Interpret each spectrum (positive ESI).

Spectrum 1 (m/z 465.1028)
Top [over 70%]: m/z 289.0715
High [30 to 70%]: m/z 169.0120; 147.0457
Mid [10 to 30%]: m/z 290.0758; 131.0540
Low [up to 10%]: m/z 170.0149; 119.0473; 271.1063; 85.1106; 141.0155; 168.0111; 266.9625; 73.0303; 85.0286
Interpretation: Ion formula C21H21O12+; adduct and structure open. Estimated probability 1.00. Retention 2.5 min.

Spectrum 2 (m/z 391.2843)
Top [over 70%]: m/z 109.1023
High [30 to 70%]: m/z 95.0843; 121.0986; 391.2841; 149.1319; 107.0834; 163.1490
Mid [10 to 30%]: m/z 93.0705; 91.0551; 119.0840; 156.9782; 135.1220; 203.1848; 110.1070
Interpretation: Ion formula C24H39O4+; adduct and structure open. Estimated probability 0.97. Retention 4.0 min.

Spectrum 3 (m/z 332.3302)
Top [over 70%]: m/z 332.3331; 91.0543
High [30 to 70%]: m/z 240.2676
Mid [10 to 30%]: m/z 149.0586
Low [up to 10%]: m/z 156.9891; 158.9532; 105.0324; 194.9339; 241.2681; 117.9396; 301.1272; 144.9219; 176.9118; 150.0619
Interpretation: Ion formula C23H42N+; adduct and structure open. Estimated probability 1.00. Retention 4.0 min.

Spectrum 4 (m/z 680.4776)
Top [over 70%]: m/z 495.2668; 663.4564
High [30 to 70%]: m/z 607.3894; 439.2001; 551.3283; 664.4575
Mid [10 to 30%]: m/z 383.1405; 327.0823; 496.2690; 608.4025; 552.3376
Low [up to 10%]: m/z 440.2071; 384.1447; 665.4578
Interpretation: Ion formula C42H67NO4P+; adduct and structure open. Estimated probability 0.94. Retention 6.9 min.

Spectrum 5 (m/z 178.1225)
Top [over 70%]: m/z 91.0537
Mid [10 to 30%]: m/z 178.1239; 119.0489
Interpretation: Ion formula C11H16NO+; adduct and structure open. Estimated probability 0.99. Retention 7.8 min.
Possible structures for C11H16NO [M]+ (probability): (2-formylphenyl)methyl-trimethylazanium, C[N+](C)(C)Cc1ccccc1C=O: 0.21; (4-formylphenyl)methyl-trimethylazanium, C[N+](C)(C)Cc1ccc(C=O)cc1: 0.21; trimethyl-(2-oxo-1-phenylethyl)azanium, C[N+](C)(C)C(C=O)c1ccccc1: 0.05; trimethyl(phenacyl)azanium, C[N+](C)(C)CC(=O)c1ccccc1: 0.05; other: 0.48

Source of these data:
Instrument: Maxis II HD Bruker q-TOF
Run details: run type: standard
Study: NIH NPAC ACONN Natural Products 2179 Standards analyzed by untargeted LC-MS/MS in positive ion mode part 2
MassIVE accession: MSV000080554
